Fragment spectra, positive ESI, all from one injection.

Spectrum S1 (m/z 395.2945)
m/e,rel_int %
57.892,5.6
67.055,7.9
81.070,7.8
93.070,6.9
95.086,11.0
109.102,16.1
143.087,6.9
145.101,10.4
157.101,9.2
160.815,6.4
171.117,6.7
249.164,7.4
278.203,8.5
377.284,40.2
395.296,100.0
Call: Ion formula C27H39O2+; adduct and structure open. RT 3.4 min.
Fragment ions: 395.296: C27H39O2+ (precursor) | 377.284: C27H37O+ (loss of H2O) | 278.203: C21H26+• | 249.164: C19H21+ | 171.117: C13H15+ | 157.101: C12H13+ | 145.101: C11H13+ | 109.102: C8H13+ | 95.086: C7H11+ | 93.070: C7H9+ | 81.070: C6H9+ | 67.055: C5H7+

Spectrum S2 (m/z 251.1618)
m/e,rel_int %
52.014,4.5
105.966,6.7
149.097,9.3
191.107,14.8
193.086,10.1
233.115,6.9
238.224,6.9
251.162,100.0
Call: No confident match or formula. RT 3.3 min.

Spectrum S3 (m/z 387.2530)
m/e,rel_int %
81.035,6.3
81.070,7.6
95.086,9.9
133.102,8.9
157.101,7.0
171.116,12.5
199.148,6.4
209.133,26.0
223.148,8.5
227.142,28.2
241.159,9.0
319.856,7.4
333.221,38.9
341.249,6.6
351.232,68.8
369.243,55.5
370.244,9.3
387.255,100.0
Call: Unknown. RT 4.0 min.

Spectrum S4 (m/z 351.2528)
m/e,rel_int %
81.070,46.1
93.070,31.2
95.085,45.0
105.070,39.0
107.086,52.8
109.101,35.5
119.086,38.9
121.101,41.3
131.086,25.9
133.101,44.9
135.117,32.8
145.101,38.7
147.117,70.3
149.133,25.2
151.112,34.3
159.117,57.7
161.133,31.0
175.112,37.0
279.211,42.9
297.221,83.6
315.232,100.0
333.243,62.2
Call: Likely formula C21H34O4 ([M+H]+, ion C21H35O4+). Likely class: Steroids and steroid derivatives. RT 4.0 min.
Fragment ions: 333.243: C21H33O3+ (loss of H2O) | 315.232: C21H31O2+ (loss of 2 H2O) | 297.221: C21H29O+ (loss of 3 H2O) | 279.211: C21H27+ (loss of H8O4) | 175.112: C12H15O+ | 161.133: C12H17+ | 159.117: C12H15+ | 151.112: C10H15O+ | 149.133: C11H17+ | 147.117: C11H15+ | 145.101: C11H13+ | 135.117: C10H15+ | 133.101: C10H13+ | 131.086: C10H11+ | 121.101: C9H13+ | 119.086: C9H11+ | 109.101: C8H13+ | 107.086: C8H11+ | 105.070: C8H9+ | 95.085: C7H11+ | 93.070: C7H9+ | 81.070: C6H9+
Chance of each structure for C21H34O4 [M+H]+: 3alpha,20alpha,21-Trihydroxy-5beta-pregnane-11-one, CC12CC(=O)C3C(CCC4CC(O)CCC43C)C1CCC2C(O)CO 0.30 | Pregnanetriolone, CC(O)C1(O)CCC2C3CCC4CC(O)CCC4(C)C3C(=O)CC21C 0.07 | something else 0.63

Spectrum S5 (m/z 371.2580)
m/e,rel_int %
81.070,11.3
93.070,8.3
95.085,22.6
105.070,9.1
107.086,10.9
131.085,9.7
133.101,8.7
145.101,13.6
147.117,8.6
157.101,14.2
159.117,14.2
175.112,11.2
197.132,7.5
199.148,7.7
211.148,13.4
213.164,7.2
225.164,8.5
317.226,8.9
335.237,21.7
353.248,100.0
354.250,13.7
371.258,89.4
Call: Ion formula C24H35O3+; adduct and structure open. RT 3.9 min.
Fragment ions: 371.258: C24H35O3+ (precursor) | 353.248: C24H33O2+ (loss of H2O) | 335.237: C24H31O+ (loss of 2 H2O) | 317.226: C24H29+ (loss of 3 H2O) | 225.164: C17H21+ | 213.164: C16H21+ | 211.148: C16H19+ | 199.148: C15H19+ | 197.132: C15H17+ | 175.112: C12H15O+ | 159.117: C12H15+ | 157.101: C12H13+ | 147.117: C11H15+ | 145.101: C11H13+ | 133.101: C10H13+ | 131.085: C10H11+ | 107.086: C8H11+ | 105.070: C8H9+ | 95.085: C7H11+ | 93.070: C7H9+ | 81.070: C6H9+

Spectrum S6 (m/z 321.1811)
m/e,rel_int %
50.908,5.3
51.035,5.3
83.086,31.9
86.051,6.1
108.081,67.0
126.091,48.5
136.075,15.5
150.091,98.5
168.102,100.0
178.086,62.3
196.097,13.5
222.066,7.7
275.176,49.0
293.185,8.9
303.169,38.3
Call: Likely formula C17H24N2O4 ([M+H]+, ion C17H25N2O4+). RT 3.7 min.
Fragment ions: 303.169: C17H23N2O3+ (loss of H2O) | 293.185: C16H25N2O3+ (loss of CO) | 275.176: C16H23N2O2+ (loss of CH2O2) | 196.097: C10H14NO3+ | 178.086: C10H12NO2+ | 168.102: C9H14NO2+ | 150.091: C9H12NO+ | 136.075: C8H10NO+ | 126.091: C7H12NO+ | 108.081: C7H10N+ | 83.086: C6H11+

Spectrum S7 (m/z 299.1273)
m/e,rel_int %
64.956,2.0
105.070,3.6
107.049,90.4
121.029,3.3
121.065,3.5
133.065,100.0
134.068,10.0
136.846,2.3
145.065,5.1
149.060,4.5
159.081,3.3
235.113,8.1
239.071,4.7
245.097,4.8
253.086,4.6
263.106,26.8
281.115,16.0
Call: C18H18O4, seen as [M+H]+. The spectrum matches Enterolactone, O=C1OCC(Cc2cccc(O)c2)C1Cc1cccc(O)c1 (MSI level 2). RT 3.6 min.
Fragment ions: 263.106: C18H15O2+ (loss of 2 H2O) | 235.113: C17H15O+ (loss of CH2O2 + H2O) | 159.081: C11H11O+ | 149.060: C9H9O2+ | 145.065: C10H9O+ | 133.065: C9H9O+ | 121.065: C8H9O+ | 121.029: C7H5O2+ | 107.049: C7H7O+ from *Cc1cccc(O)c1 | 105.070: C8H9+

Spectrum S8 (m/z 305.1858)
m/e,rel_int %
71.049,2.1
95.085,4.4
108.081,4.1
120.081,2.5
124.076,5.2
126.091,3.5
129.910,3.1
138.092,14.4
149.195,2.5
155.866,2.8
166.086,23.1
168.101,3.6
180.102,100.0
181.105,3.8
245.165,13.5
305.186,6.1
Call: Ion formula C17H25N2O3+; adduct and structure open. RT 3.3 min.
Fragment ions: 305.186: C17H25N2O3+ (precursor) | 245.165: C15H21N2O+ (loss of C2H4O2) | 180.102: C10H14NO2+ | 166.086: C9H12NO2+ | 138.092: C8H12NO+ | 124.076: C7H10NO+ | 108.081: C7H10N+ | 95.085: C7H11+

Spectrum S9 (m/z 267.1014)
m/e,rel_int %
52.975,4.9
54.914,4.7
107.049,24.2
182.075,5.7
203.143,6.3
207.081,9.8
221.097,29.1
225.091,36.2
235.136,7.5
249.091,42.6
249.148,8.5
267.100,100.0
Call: No annotation. RT 3.4 min.

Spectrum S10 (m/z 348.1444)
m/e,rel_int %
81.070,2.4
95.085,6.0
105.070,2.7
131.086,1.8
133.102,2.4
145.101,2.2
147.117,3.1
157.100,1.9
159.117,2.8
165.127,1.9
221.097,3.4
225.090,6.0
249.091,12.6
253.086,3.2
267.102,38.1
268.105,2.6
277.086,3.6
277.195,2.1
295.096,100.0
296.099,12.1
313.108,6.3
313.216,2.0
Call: Likely formula C18H18O6 ([M+NH4]+, ion C18H22NO6+). RT 3.4 min.
Fragment ions: 313.108: C18H17O5+ (loss of H2O + NH3) | 295.096: C18H15O4+ (loss of 2 H2O + NH3) | 267.102: C17H15O3+ (loss of CH7NO3) | 249.091: C17H13O2+ (loss of CH9NO4) | 225.090: C15H13O2+ | 95.085: C7H11+

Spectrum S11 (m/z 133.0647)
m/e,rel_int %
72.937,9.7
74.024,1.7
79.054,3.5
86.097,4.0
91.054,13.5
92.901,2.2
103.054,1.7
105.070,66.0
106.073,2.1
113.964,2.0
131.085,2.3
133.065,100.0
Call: Ion formula C9H9O+; adduct and structure open. RT 3.3 min.
Fragment ions: 133.065: C9H9O+ (precursor) | 105.070: C8H9+ (loss of CO) | 91.054: C7H7+ (loss of C2H2O) | 79.054: C6H7+ (loss of C3H2O)

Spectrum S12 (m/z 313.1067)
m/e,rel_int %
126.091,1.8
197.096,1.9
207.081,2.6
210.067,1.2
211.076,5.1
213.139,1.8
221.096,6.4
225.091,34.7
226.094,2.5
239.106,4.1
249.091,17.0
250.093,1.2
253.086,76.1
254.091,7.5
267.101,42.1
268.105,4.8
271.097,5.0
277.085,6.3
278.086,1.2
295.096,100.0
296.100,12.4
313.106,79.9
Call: Likely formula C18H16O5 ([M+H]+, ion C18H17O5+). RT 3.4 min.
Fragment ions: 313.106: C18H17O5+ (precursor) | 295.096: C18H15O4+ (loss of H2O) | 277.085: C18H13O3+ (loss of 2 H2O) | 271.097: C16H15O4+ (loss of C2H2O) | 267.101: C17H15O3+ (loss of CH2O2) | 253.086: C16H13O3+ (loss of C2H4O2) | 249.091: C17H13O2+ (loss of CH2O2 + H2O) | 239.106: C16H15O2+ (loss of C2H2O3) | 225.091: C15H13O2+ (loss of C3H4O3) | 221.096: C16H13O+ (loss of C2H4O4) | 211.076: C14H11O2+

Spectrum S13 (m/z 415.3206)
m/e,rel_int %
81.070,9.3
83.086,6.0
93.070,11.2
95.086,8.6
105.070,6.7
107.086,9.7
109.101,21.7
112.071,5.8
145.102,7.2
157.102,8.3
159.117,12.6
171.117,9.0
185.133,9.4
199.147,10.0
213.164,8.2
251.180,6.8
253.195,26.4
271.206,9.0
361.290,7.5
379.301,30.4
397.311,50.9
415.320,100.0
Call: Ion formula C27H43O3+; adduct and structure open. Likely class: Steroids and steroid derivatives. RT 4.0 min.
Fragment ions: 415.320: C27H43O3+ (precursor) | 397.311: C27H41O2+ (loss of H2O) | 379.301: C27H39O+ (loss of 2 H2O) | 361.290: C27H37+ (loss of 3 H2O) | 271.206: C19H27O+ | 253.195: C19H25+ | 213.164: C16H21+ | 199.147: C15H19+ | 185.133: C14H17+ | 171.117: C13H15+ | 159.117: C12H15+ | 157.102: C12H13+ | 145.102: C11H13+ | 109.101: C8H13+ | 107.086: C8H11+ | 105.070: C8H9+ | 95.086: C7H11+ | 93.070: C7H9+ | 83.086: C6H11+ | 81.070: C6H9+

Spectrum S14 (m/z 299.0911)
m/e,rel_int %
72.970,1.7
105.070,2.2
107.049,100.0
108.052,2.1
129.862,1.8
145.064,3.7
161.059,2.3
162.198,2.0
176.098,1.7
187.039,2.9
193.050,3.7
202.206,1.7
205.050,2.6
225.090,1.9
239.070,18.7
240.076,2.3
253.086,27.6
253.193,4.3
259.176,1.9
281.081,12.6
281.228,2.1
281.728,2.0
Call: Ion formula C17H15O5+; adduct and structure open. RT 3.5 min.
Fragment ions: 281.081: C17H13O4+ (loss of H2O) | 253.086: C16H13O3+ (loss of CH2O2) | 239.070: C15H11O3+ (loss of C2H4O2) | 107.049: C7H7O+

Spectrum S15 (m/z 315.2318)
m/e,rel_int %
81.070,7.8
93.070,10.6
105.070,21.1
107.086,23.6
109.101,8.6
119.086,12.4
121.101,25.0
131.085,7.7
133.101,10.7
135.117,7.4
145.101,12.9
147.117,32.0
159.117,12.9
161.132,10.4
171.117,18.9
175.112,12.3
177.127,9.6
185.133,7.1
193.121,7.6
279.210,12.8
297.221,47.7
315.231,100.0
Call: Ion formula C21H31O2+; adduct and structure open. RT 3.9 min.
Fragment ions: 315.231: C21H31O2+ (precursor) | 297.221: C21H29O+ (loss of H2O) | 279.210: C21H27+ (loss of 2 H2O) | 193.121: C12H17O2+ | 185.133: C14H17+ | 177.127: C12H17O+ | 175.112: C12H15O+ | 171.117: C13H15+ | 161.132: C12H17+ | 159.117: C12H15+ | 147.117: C11H15+ | 145.101: C11H13+ | 135.117: C10H15+ | 133.101: C10H13+ | 131.085: C10H11+ | 121.101: C9H13+ | 119.086: C9H11+ | 109.101: C8H13+ | 107.086: C8H11+ | 105.070: C8H9+ | 93.070: C7H9+ | 81.070: C6H9+

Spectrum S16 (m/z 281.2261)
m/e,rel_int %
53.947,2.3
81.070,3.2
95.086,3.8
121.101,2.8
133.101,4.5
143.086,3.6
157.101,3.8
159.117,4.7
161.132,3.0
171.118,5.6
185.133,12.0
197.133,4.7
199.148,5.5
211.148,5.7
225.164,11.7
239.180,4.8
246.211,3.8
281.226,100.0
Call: Ion formula C21H29+; adduct and structure open. RT 4.0 min.
Fragment ions: 281.226: C21H29+ (precursor) | 239.180: C18H23+ (loss of C3H6) | 225.164: C17H21+ (loss of C4H8) | 211.148: C16H19+ (loss of C5H10) | 199.148: C15H19+ (loss of C6H10) | 197.133: C15H17+ (loss of C6H12) | 185.133: C14H17+ (loss of C7H12) | 171.118: C13H15+ | 161.132: C12H17+ | 159.117: C12H15+ | 157.101: C12H13+ | 143.086: C11H11+ | 133.101: C10H13+ | 121.101: C9H13+ | 95.086: C7H11+ | 81.070: C6H9+

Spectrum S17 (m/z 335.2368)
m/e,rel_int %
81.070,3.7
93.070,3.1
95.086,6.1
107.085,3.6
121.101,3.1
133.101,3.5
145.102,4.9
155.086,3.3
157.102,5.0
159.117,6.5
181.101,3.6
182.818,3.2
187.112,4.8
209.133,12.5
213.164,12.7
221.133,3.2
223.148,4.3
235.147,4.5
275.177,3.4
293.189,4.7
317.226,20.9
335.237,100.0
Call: Ion formula C24H31O+; adduct and structure open. May be an in-source fragment. RT 3.9 min.
Fragment ions: 335.237: C24H31O+ (precursor) | 317.226: C24H29+ (loss of H2O) | 293.189: C21H25O+ (loss of C3H6) | 223.148: C17H19+ | 221.133: C17H17+ | 213.164: C16H21+ | 209.133: C16H17+ | 187.112: C13H15O+ | 181.101: C14H13+ | 159.117: C12H15+ | 157.102: C12H13+ | 155.086: C12H11+ | 145.102: C11H13+ | 133.101: C10H13+ | 121.101: C9H13+ | 107.085: C8H11+ | 95.086: C7H11+ | 93.070: C7H9+ | 81.070: C6H9+

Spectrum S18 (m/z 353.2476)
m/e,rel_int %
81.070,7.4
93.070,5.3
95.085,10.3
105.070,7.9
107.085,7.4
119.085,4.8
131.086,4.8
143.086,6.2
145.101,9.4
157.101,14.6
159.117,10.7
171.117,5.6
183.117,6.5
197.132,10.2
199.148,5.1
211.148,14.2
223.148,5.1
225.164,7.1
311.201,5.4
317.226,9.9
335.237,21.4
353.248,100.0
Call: Ion formula C24H33O2+; adduct and structure open. Likely class: Steroids and steroid derivatives. RT 3.9 min.
Fragment ions: 353.248: C24H33O2+ (precursor) | 335.237: C24H31O+ (loss of H2O) | 317.226: C24H29+ (loss of 2 H2O) | 311.201: C21H27O2+ (loss of C3H6) | 225.164: C17H21+ | 223.148: C17H19+ | 211.148: C16H19+ | 199.148: C15H19+ | 197.132: C15H17+ | 183.117: C14H15+ | 171.117: C13H15+ | 159.117: C12H15+ | 157.101: C12H13+ | 145.101: C11H13+ | 143.086: C11H11+ | 131.086: C10H11+ | 119.085: C9H11+ | 107.085: C8H11+ | 105.070: C8H9+ | 95.085: C7H11+ | 93.070: C7H9+ | 81.070: C6H9+

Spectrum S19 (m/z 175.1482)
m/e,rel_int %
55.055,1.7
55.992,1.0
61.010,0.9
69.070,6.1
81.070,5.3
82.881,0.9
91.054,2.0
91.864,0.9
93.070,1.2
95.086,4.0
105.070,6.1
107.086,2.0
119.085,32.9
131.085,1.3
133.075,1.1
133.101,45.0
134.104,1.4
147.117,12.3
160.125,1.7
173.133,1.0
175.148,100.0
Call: Ion formula C13H19+; adduct and structure open. RT 3.7 min.
Fragment ions: 175.148: C13H19+ (precursor) | 147.117: C11H15+ (loss of C2H4) | 133.101: C10H13+ (loss of C3H6) | 119.085: C9H11+ (loss of C4H8) | 107.086: C8H11+ (loss of C5H8) | 105.070: C8H9+ (loss of C5H10) | 95.086: C7H11+ (loss of C6H8) | 91.054: C7H7+ (loss of C6H12) | 81.070: C6H9+ (loss of C7H10) | 69.070: C5H9+
Chance of each structure for C13H20O [M+H-H2O]+: 2,5,5-trimethyl-1,3,6,7-tetrahydronaphthalen-2-ol, CC1(O)CC=C2C(=CCCC2(C)C)C1 0.12 | CC1=CC2=CC(O)CC(C)(C)C2CC1 (in silico) 0.03 | something else 0.85

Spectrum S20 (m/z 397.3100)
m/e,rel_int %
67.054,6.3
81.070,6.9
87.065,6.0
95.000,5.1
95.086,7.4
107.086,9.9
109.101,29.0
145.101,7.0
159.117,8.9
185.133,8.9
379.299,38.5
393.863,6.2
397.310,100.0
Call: Ion formula C27H41O2+; adduct and structure open. RT 4.0 min.
Fragment ions: 397.310: C27H41O2+ (precursor) | 379.299: C27H39O+ (loss of H2O) | 185.133: C14H17+ | 159.117: C12H15+ | 145.101: C11H13+ | 109.101: C8H13+ | 107.086: C8H11+ | 95.086: C7H11+ | 81.070: C6H9+ | 67.054: C5H7+

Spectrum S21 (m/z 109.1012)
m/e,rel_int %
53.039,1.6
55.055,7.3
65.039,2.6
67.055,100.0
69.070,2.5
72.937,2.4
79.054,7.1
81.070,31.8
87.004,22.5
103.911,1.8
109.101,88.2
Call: Ion formula C8H13+; adduct and structure open. RT 3.3 min.
Fragment ions: 109.101: C8H13+ (precursor) | 81.070: C6H9+ (loss of C2H4) | 79.054: C6H7+ (loss of C2H6) | 67.055: C5H7+ (loss of C3H6) | 55.055: C4H7+ (loss of C4H6)

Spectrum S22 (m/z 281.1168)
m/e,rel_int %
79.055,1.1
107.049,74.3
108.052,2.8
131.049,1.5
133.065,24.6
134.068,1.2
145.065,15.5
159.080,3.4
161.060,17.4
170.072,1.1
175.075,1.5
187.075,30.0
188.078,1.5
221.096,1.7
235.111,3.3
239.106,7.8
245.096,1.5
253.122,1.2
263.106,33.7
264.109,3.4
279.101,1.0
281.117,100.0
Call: Ion formula C18H17O3+; adduct and structure open. RT 3.2 min.
Fragment ions: 281.117: C18H17O3+ (precursor) | 263.106: C18H15O2+ (loss of H2O) | 239.106: C16H15O2+ (loss of C2H2O) | 235.111: C17H15O+ (loss of CH2O2) | 187.075: C12H11O2+ (loss of C6H6O) | 161.060: C10H9O2+ | 159.080: C11H11O+ | 145.065: C10H9O+ | 133.065: C9H9O+ | 107.049: C7H7O+

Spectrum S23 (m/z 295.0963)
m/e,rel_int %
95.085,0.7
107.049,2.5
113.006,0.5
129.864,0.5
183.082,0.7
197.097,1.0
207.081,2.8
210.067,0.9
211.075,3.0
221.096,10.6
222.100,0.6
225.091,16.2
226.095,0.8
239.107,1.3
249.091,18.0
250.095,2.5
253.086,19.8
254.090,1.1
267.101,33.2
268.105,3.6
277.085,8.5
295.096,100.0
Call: Ion formula C18H15O4+; adduct and structure open. RT 3.4 min.
Fragment ions: 295.096: C18H15O4+ (precursor) | 277.085: C18H13O3+ (loss of H2O) | 267.101: C17H15O3+ (loss of CO) | 253.086: C16H13O3+ (loss of C2H2O) | 249.091: C17H13O2+ (loss of CH2O2) | 225.091: C15H13O2+ (loss of C3H2O2) | 221.096: C16H13O+ (loss of C2H2O3) | 211.075: C14H11O2+ (loss of C4H4O2) | 207.081: C15H11O+ (loss of C3H4O3) | 107.049: C7H7O+

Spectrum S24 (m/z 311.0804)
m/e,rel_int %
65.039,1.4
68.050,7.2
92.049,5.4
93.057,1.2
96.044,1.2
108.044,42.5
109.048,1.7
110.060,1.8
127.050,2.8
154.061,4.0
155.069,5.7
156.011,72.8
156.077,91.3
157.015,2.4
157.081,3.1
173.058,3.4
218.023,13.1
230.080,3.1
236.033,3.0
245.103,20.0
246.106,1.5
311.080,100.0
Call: Putatively Sulfadimethoxine (C12H14N4O4S, [M+H]+): COc1cc(NS(=O)(=O)c2ccc(N)cc2)nc(OC)n1 Alternative with the same formula: Sulfadoxine (COc1ncnc(NS(=O)(=O)c2ccc(N)cc2)c1OC). RT 3.6 min.
Fragment ions: 311.080: C12H15N4O4S+ (precursor) | 245.103: C12H13N4O2+ (loss of H2O2S) | 218.023: C6H8N3O4S+ (loss of C6H7N) | 156.077: C6H10N3O2+ | 156.011: C6H6NO2S+ | 154.061: C6H8N3O2+ | 127.050: C5H7N2O2+ | 110.060: C6H8NO+ | 108.044: C6H6NO+ | 92.049: C6H6N+ | 65.039: C5H5+

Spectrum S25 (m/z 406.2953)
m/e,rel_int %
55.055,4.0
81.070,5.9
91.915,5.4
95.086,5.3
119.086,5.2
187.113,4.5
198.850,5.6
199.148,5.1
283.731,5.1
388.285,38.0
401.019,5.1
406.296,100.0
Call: Ion formula C24H40NO4+; adduct and structure open. RT 3.9 min.
Fragment ions: 406.296: C24H40NO4+ (precursor) | 388.285: C24H38NO3+ (loss of H2O) | 199.148: C15H19+ | 119.086: C9H11+ | 95.086: C7H11+ | 81.070: C6H9+ | 55.055: C4H7+
Chance of each structure for C24H39NO4 [M+H]+: CCC1=C(CC(O)CCC2CCCC(=O)N2CC(C)CCCCC(=O)O)CC=C1 0.11 | something else 0.89

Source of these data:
Sample origin: Rattus norvegicus
Instrument: Q Exactive
Extract: 50% MeOH
Method: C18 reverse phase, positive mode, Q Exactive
Material: cecum
Setting: site MI
Data set: CMI - SEED - Cecum Metabolomics
Tags: rat, cecum, SEED, CMI
